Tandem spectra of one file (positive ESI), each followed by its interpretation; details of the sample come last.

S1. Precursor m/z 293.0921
279.0763;100 <C16H11N2O3+>, 251.0814;97 <C15H11N2O2+>, 293.0919;29 <C17H13N2O3+ precursor>, 233.0701;27 <C15H9N2O+>, 91.8772;7, 205.0756;6 <C14H9N2+>, 203.0118;4, 169.0430;4, 149.0950;4, 195.8182;3
C17H13N2O3+; most likely C17H12N2O3 as [M+H]+. No structure assigned. Confidence 0.99. Elutes at 58.1 min.
Possible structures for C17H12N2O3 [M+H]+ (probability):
- methyl 1-(furan-3-yl)-9H-pyrido[3,4-b]indole-3-carboxylate, COC(=O)c1cc2c([nH]c3ccccc32)c(-c2ccoc2)n1, p=38%
- methyl 1-(furan-2-yl)-9H-pyrido[3,4-b]indole-3-carboxylate, COC(=O)c1cc2c([nH]c3ccccc32)c(-c2ccco2)n1, p=21%
- other, p=41%

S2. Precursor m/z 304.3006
304.2997;100 <C21H38N+ precursor>, 91.0548;30 <C7H7+>, 212.2372;27 <C14H30N+>, 58.0661;7 <C3H8N+>, 198.9426;2, 147.0219;1, 67.0926;1, 72.0858;1
Ion formula C21H38N+; adduct and structure open. Class: Benzene and substituted derivatives. Confidence 1.00. Elutes at 61.3 min.

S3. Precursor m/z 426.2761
219.0762;100 <C11H11N2O3+>, 426.2752;80 <C25H36N3O3+ precursor>, 408.2648;72 <C25H34N3O2+>, 177.0657;46 <C9H9N2O2+>, 175.0864;44 <C10H11N2O+>, 92.0501;38 <C6H6N+>, 303.2064;31 <C18H27N2O2+>, 208.2052;24, 318.2062;20 <C19H28NO3+>, 161.0713;19 <C9H9N2O+>, 93.0453;17 <C5H5N2+>, 302.2105;17 <C19H28NO2+>, 176.0702;16 <C10H10NO2+>, 191.1793;16 <C14H23+>
Formula only (level 4): C25H35N3O3, [M+H]+. Elutes at 59.9 min.

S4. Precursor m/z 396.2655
396.2640;100 <C24H34N3O2+ precursor>, 364.2377;81 <C23H30N3O+>, 272.2023;22 <C18H26NO+>, 382.2508;14 <C23H32N3O2+>, 379.2381;10 <C24H31N2O2+>, 297.1974;8 <C19H25N2O+>, 304.2278;8 <C19H30NO2+>, 91.8774;7, 177.0662;6 <C9H9N2O2+>, 286.1206;5, 130.0389;5
Formula C24H33N3O2 ([M+H]+), rings plus double bonds: 10. No structure assigned. Elutes at 60.0 min.

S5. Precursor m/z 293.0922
251.0812;100 <C15H11N2O2+>, 279.0762;83 <C16H11N2O3+>, 293.0914;18 <C17H13N2O3+ precursor>, 233.0703;18 <C15H9N2O+>, 205.0763;6 <C14H9N2+>, 91.8838;4, 261.0653;4 <C16H9N2O2+>, 130.8406;2
C17H13N2O3+; most likely C17H12N2O3 as [M+H]+. No structure assigned. Confidence 0.99. Elutes at 58.1 min.
Possible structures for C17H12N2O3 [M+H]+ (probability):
- methyl 1-(furan-3-yl)-9H-pyrido[3,4-b]indole-3-carboxylate, COC(=O)c1cc2c([nH]c3ccccc32)c(-c2ccoc2)n1, p=38%
- methyl 1-(furan-2-yl)-9H-pyrido[3,4-b]indole-3-carboxylate, COC(=O)c1cc2c([nH]c3ccccc32)c(-c2ccco2)n1, p=21%
- other, p=41%

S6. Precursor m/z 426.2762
219.0763;100 <C11H11N2O3+>, 426.2751;80 <C25H36N3O3+ precursor>, 408.2646;52 <C25H34N3O2+>, 177.0656;40 <C9H9N2O2+>, 175.0864;39 <C10H11N2O+>, 303.2071;39 <C18H27N2O2+>, 92.0502;31 <C6H6N+>, 318.2072;27 <C19H28NO3+>, 208.2062;22 <C14H26N+>, 302.2107;16 <C19H28NO2+>, 93.0452;16 <C5H5N2+>, 187.0500;15 <C10H7N2O2+>, 176.0704;13 <C10H10NO2+>, 161.0708;13 <C9H9N2O+>
Tentative composition C25H36N3O3+. This ion alone may not settle the call. Confidence 0.69. Elutes at 60.0 min.

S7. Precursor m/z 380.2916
251.2116;100 <C15H27N2O+>, 84.0815;92 <C5H10N+>, 334.2853;65 <C20H36N3O+>, 130.0863;35 <C6H12NO2+>, 380.2896;18 <C21H38N3O3+ precursor>, 224.2009;6 <C14H26NO+>, 117.1428;5
C21H38N3O3+; most likely C21H37N3O3 as [M+H]+. No structure assigned. Class: Carboxylic acids and derivatives. Confidence 0.88. Elutes at 61.6 min.
Possible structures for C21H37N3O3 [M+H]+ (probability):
- NC(CCCCNC(=O)CCCCCCCCCCn1cccc1)C(=O)O (in silico), p=15%
- CC1(C)NC2CCC(C2)C(=O)C2(NCCCCC(N)C(=O)O)CCCC1C2, p=4%
- His-C15:0, CCCCCCCCCCCCCCC(=O)NC(Cc1ncc[nH]1)C(=O)O, p=4%
- NCCCCC(NC(=O)CCCCCCCCCCn1cccc1)C(=O)O (in silico), p=3%
- other, p=74%

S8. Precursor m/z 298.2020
238.1800;100 <C14H24NO2+>, 280.1897;28, 212.2006;16 <C13H26NO+>, 252.1961;8 <C15H26NO2+>, 210.1852;5 <C13H24NO+>, 89.1046;5, 50.0261;4, 58.8906;3
C16H28NO4+; most likely C16H27NO4 as [M+H]+. No structure assigned. Confidence 0.98. Elutes at 61.5 min.

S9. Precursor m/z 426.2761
219.0763;100 <C11H11N2O3+>, 408.2644;83 <C25H34N3O2+>, 426.2755;78 <C25H36N3O3+ precursor>, 177.0655;57 <C9H9N2O2+>, 92.0500;44 <C6H6N+>, 175.0865;36 <C10H11N2O+>, 303.2069;34 <C18H27N2O2+>, 208.2068;26 <C14H26N+>, 318.2053;25 <C19H28NO3+>, 191.1796;20 <C14H23+>, 93.0453;17 <C5H5N2+>, 161.0708;17 <C9H9N2O+>, 302.2110;14 <C19H28NO2+>, 176.0700;13
Tentative composition C25H36N3O3+. This ion alone may not settle the call. Confidence 0.51. Elutes at 59.8 min.

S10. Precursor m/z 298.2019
238.1797;100 <C14H24NO2+>, 280.1909;37 <C16H26NO3+>, 212.2013;13 <C13H26NO+>, 210.1855;7 <C13H24NO+>, 252.1998;6, 135.0341;5, 55.9468;4, 51.9698;4
C16H28NO4+; most likely C16H27NO4 as [M+H]+. No structure assigned. Confidence 0.98. Elutes at 61.6 min.

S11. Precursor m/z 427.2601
427.2596;100 <C25H35N2O4+ precursor>, 135.0553;30 <C7H7N2O+>, 195.0768;26 <C9H11N2O3+>, 409.2487;14 <C25H33N2O3+>, 163.0500;13 <C8H7N2O2+>, 259.1685;11 <C17H23O2+>, 349.2274;10 <C23H29N2O+>, 177.0656;8 <C9H9N2O2+>, 92.0499;8 <C6H6N+>, 233.1897;8 <C16H25O+>, 319.1923;7 <C19H27O4+>, 377.2193;5, 221.1164;4
C25H35N2O4+; most likely C25H34N2O4 as [M+H]+. No structure assigned. Confidence 0.86. Elutes at 61.0 min.

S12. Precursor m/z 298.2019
238.1800;100 <C14H24NO2+>, 280.1904;39 <C16H26NO3+>, 212.2001;13, 252.1948;6, 210.1853;5 <C13H24NO+>, 247.0740;4, 94.8759;4, 109.9856;4, 231.9682;4, 75.9996;4
C16H28NO4+; most likely C16H27NO4 as [M+H]+. No structure assigned. Confidence 0.97. Elutes at 61.6 min.

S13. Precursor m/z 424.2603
424.2622;100 <C25H34N3O3+ precursor>, 406.2482;79 <C25H32N3O2+>, 191.0810;34 <C10H11N2O2+>, 379.2378;27 <C24H31N2O2+>, 189.0657;19 <C10H9N2O2+>, 407.2343;19 <C25H31N2O3+>, 392.2321;16 <C24H30N3O2+>, 177.0661;14 <C9H9N2O2+>, 312.9985;5
Level 4: C25H33N3O3 | [M+H]+. Elutes at 60.2 min.

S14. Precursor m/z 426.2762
219.0764;100 <C11H11N2O3+>, 426.2760;92 <C25H36N3O3+ precursor>, 408.2648;68 <C25H34N3O2+>, 92.0501;52 <C6H6N+>, 177.0656;50 <C9H9N2O2+>, 175.0867;47 <C10H11N2O+>, 303.2064;31 <C18H27N2O2+>, 318.2065;30 <C19H28NO3+>, 161.0707;21 <C9H9N2O+>, 93.0452;21 <C5H5N2+>, 208.2064;19 <C14H26N+>, 187.0498;16 <C10H7N2O2+>, 176.0704;14 <C10H10NO2+>, 191.1800;14 <C14H23+>
Formula only (level 4): C25H35N3O3, [M+H]+. Elutes at 62.1 min.

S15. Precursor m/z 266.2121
266.2114;100 <C16H28NO2+ precursor>, 249.1853;32 <C16H25O2+>, 86.0609;20 <C4H8NO+>, 221.1896;9 <C15H25O+>, 238.2153;8, 66.9350;7, 83.0635;7, 131.1610;7, 150.0178;7, 78.0608;6, 84.1203;6, 52.0765;6
Ion formula C16H28NO2+; adduct and structure open. Confidence 0.91. Elutes at 61.9 min.

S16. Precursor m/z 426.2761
219.0764;100 <C11H11N2O3+>, 426.2746;74 <C25H36N3O3+ precursor>, 408.2649;67 <C25H34N3O2+>, 175.0868;41 <C10H11N2O+>, 177.0654;37 <C9H9N2O2+>, 92.0500;34 <C6H6N+>, 303.2059;31 <C18H27N2O2+>, 318.2063;22 <C19H28NO3+>, 302.2123;19 <C19H28NO2+>, 93.0456;18 <C5H5N2+>, 208.2060;16 <C14H26N+>, 161.0715;14 <C9H9N2O+>, 191.1799;13 <C14H23+>, 394.2486;11 <C24H32N3O2+>
C25H36N3O3+ fits the precursor and fragments; [M+H]+ of C25H35N3O3. Structure not assigned. Elutes at 59.8 min.

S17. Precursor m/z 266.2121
249.1848;100 <C16H25O2+>, 266.2115;72 <C16H28NO2+ precursor>, 221.1895;41 <C15H25O+>, 203.1793;24 <C15H23+>, 163.1485;12 <C12H19+>, 74.0971;10 <C4H12N+>, 121.1015;9 <C9H13+>, 81.0705;8 <C6H9+>, 147.1170;7 <C11H15+>, 126.0554;7 <C6H8NO2+>, 161.9025;7, 249.0820;6
C16H28NO2+; most likely C16H27NO2 as [M+H]+. No structure assigned. Confidence 0.72. Elutes at 62.1 min.

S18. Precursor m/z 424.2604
424.2620;100 <C25H34N3O3+ precursor>, 406.2500;85 <C25H32N3O2+>, 191.0815;29 <C10H11N2O2+>, 407.2331;26 <C25H31N2O3+>, 392.2322;23 <C24H30N3O2+>, 379.2374;22 <C24H31N2O2+>, 189.0656;19 <C10H9N2O2+>, 177.0663;18 <C9H9N2O2+>, 91.8767;13, 193.2277;7, 85.9172;6, 195.9564;6, 83.0309;5, 53.0386;5 <C4H5+>
Formula C25H33N3O3 ([M+H]+), rings plus double bonds: 11. No structure assigned. Elutes at 60.1 min.

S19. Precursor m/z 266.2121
266.2116;100 <C16H28NO2+ precursor>, 249.1850;91 <C16H25O2+>, 221.1896;52 <C15H25O+>, 193.1219;14 <C12H17O2+>, 203.1791;13 <C15H23+>, 95.0861;12 <C7H11+>, 177.1644;10 <C13H21+>, 121.1019;8 <C9H13+>, 108.9081;6, 77.9372;6, 64.0161;6
Tentative composition C16H28NO2+. Confidence 0.89. Elutes at 62.1 min.

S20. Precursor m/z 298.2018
238.1803;100 <C14H24NO2+>, 280.1904;51 <C16H26NO3+>, 212.2011;18 <C13H26NO+>, 97.9338;7, 210.1848;7 <C13H24NO+>, 91.8835;7, 68.0894;7, 115.1576;7, 65.0079;5
C16H28NO4+; most likely C16H27NO4 as [M+H]+. No structure assigned. Confidence 0.96. Elutes at 61.7 min.

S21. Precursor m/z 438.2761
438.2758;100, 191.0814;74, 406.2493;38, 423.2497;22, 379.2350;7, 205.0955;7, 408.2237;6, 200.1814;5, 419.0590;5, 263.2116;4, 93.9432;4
Unassigned. Elutes at 58.7 min.

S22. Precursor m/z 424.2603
424.2631;100 <C25H34N3O3+ precursor>, 406.2488;88 <C25H32N3O2+>, 379.2380;30 <C24H31N2O2+>, 191.0816;27 <C10H11N2O2+>, 407.2330;23 <C25H31N2O3+>, 392.2322;17 <C24H30N3O2+>, 189.0652;15, 177.0668;12 <C9H9N2O2+>, 288.1761;6 <C21H22N+>, 396.2635;6 <C24H34N3O2+>, 315.9075;6, 98.0502;6, 67.9744;6, 67.9709;5
Formula C25H33N3O3 ([M+H]+), rings plus double bonds: 11. No structure assigned. Elutes at 60.1 min.

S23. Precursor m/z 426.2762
219.0764;100 <C11H11N2O3+>, 408.2643;75 <C25H34N3O2+>, 426.2756;72 <C25H36N3O3+ precursor>, 92.0500;45 <C6H6N+>, 177.0660;41 <C9H9N2O2+>, 303.2064;37 <C18H27N2O2+>, 175.0864;37 <C10H11N2O+>, 318.2079;22 <C19H28NO3+>, 161.0712;20 <C9H9N2O+>, 208.2063;18 <C14H26N+>, 302.2122;16 <C19H28NO2+>, 191.1796;15 <C14H23+>, 93.0453;14 <C5H5N2+>, 176.0699;14
Level 4: C25H35N3O3 | [M+H]+. Elutes at 62.1 min.

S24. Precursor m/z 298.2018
238.1802;100 <C14H24NO2+>, 280.1914;32 <C16H26NO3+>, 212.2011;19 <C13H26NO+>, 210.1859;9 <C13H24NO+>, 62.9551;7, 163.0519;7, 142.1600;7 <C9H20N+>, 204.2100;7
C16H28NO4+; most likely C16H27NO4 as [M+H]+. No structure assigned. Confidence 0.97. Elutes at 61.7 min.

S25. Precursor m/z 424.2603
424.2626;100 <C25H34N3O3+ precursor>, 406.2492;76 <C25H32N3O2+>, 379.2370;35 <C24H31N2O2+>, 191.0812;27 <C10H11N2O2+>, 407.2334;23 <C25H31N2O3+>, 392.2326;21 <C24H30N3O2+>, 177.0659;19 <C9H9N2O2+>, 189.0660;15 <C10H9N2O2+>, 166.0742;6, 147.1518;6
Level 4: C25H33N3O3 | [M+H]+. Elutes at 60.1 min.

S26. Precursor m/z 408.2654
376.2380;100 <C24H30N3O+>, 408.2645;28 <C25H34N3O2+ precursor>, 161.0711;11 <C9H9N2O+>, 309.1960;6 <C20H25N2O+>, 391.2372;2, 393.2406;2
C25H34N3O2+; most likely C25H33N3O2 as [M+H]+. No structure assigned. Confidence 0.84. Elutes at 58.1 min.
Possible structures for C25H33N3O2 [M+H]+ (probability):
- COc1cc(-c2ccc[nH]2)[nH]c1C=C1C=CC(CCCCCCCCCC(C)=O)=N1, p=16%
- Premarineosin A, COC1=CC(c2ccc[nH]2)=NC12OC(C)CC1CCCCCCCc3ccc([nH]3)C12, p=13%
- other, p=71%

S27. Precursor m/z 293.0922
251.0815;100 <C15H11N2O2+>, 279.0760;89 <C16H11N2O3+>, 293.0922;28 <C17H13N2O3+ precursor>, 233.0714;18 <C15H9N2O+>, 265.0613;6 <C15H9N2O3+>, 99.9590;6
C17H13N2O3+; most likely C17H12N2O3 as [M+H]+. No structure assigned. Confidence 0.99. Elutes at 58.1 min.
Possible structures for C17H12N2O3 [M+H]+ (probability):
- methyl 1-(furan-3-yl)-9H-pyrido[3,4-b]indole-3-carboxylate, COC(=O)c1cc2c([nH]c3ccccc32)c(-c2ccoc2)n1, p=38%
- methyl 1-(furan-2-yl)-9H-pyrido[3,4-b]indole-3-carboxylate, COC(=O)c1cc2c([nH]c3ccccc32)c(-c2ccco2)n1, p=21%
- other, p=41%

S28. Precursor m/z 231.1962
157.1223;100 <C9H17O2+>, 139.1116;86, 97.1017;83 <C7H13+>, 111.1172;53 <C8H15+>, 101.0602;13 <C5H9O2+>, 129.0549;11, 57.0709;10 <C4H9+>, 69.0708;10 <C5H9+>, 91.8775;10, 97.0653;9 <C6H9O+>, 126.0756;8, 103.9724;6, 171.1516;6
C13H27O3+; most likely C13H26O3 as [M+H]+. No structure assigned. Confidence 0.98. Elutes at 62.4 min.

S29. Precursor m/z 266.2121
266.2114;100 <C16H28NO2+ precursor>, 249.1849;73 <C16H25O2+>, 221.1895;31 <C15H25O+>, 86.0609;12 <C4H8NO+>, 170.9475;7, 193.1219;6 <C12H17O2+>, 151.1132;6, 154.0943;5
Ion formula C16H28NO2+; adduct and structure open. Confidence 0.93. Elutes at 62.0 min.

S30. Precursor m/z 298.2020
238.1799;100 <C14H24NO2+>, 280.1913;41 <C16H26NO3+>, 212.2017;15 <C13H26NO+>, 252.1960;7 <C15H26NO2+>, 238.2032;6, 210.1874;6, 130.8715;5, 153.1280;5 <C10H17O+>, 120.1522;5, 68.9569;4
C16H28NO4+; most likely C16H27NO4 as [M+H]+. No structure assigned. Confidence 0.97. Elutes at 61.6 min.

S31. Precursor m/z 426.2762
219.0762;100 <C11H11N2O3+>, 408.2644;71 <C25H34N3O2+>, 426.2754;68 <C25H36N3O3+ precursor>, 177.0655;43 <C9H9N2O2+>, 92.0500;40 <C6H6N+>, 175.0862;38 <C10H11N2O+>, 303.2061;23 <C18H27N2O2+>, 318.2064;20 <C19H28NO3+>, 161.0708;19 <C9H9N2O+>, 208.2056;18 <C14H26N+>, 93.0452;16 <C5H5N2+>, 394.2463;15, 191.1790;13 <C14H23+>, 302.2101;11
Ion C25H36N3O3+; neutral C25H35N3O3, RDBE 10; structure open. Elutes at 62.0 min.

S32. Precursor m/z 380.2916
251.2117;100 <C15H27N2O+>, 84.0814;99 <C5H10N+>, 334.2852;62 <C20H36N3O+>, 130.0862;34 <C6H12NO2+>, 380.2899;18 <C21H38N3O3+ precursor>, 334.3226;10, 279.0752;6, 224.2015;5 <C14H26NO+>, 62.0012;5
C21H38N3O3+; most likely C21H37N3O3 as [M+H]+. No structure assigned. Class: Carboxylic acids and derivatives. Confidence 0.88. Elutes at 61.7 min.
Possible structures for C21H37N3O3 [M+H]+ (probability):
- NC(CCCCNC(=O)CCCCCCCCCCn1cccc1)C(=O)O (in silico), p=15%
- CC1(C)NC2CCC(C2)C(=O)C2(NCCCCC(N)C(=O)O)CCCC1C2, p=4%
- His-C15:0, CCCCCCCCCCCCCCC(=O)NC(Cc1ncc[nH]1)C(=O)O, p=4%
- NCCCCC(NC(=O)CCCCCCCCCCn1cccc1)C(=O)O (in silico), p=3%
- other, p=74%

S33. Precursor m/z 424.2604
424.2626;100 <C25H34N3O3+ precursor>, 406.2477;73 <C25H32N3O2+>, 379.2368;26 <C24H31N2O2+>, 191.0815;24 <C10H11N2O2+>, 189.0653;23 <C10H9N2O2+>, 392.2321;19 <C24H30N3O2+>, 407.2339;16 <C25H31N2O3+>, 177.0657;16 <C9H9N2O2+>, 396.2633;7 <C24H34N3O2+>, 375.2060;7 <C24H27N2O2+>, 91.8838;6, 221.9200;6, 240.1600;6 <C13H22NO3+>, 214.9769;6
Best formula C25H33N3O3 as [M+H]+; not identified further. Elutes at 60.1 min.

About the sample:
Sample origin: Streptomyces coelicolor
Instrument: Diones UltiMate 3000
Preparation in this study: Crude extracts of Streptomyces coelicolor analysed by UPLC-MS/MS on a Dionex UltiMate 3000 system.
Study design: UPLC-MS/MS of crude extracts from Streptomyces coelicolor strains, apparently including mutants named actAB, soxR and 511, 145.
Dataset: Streptomyces data August 2019
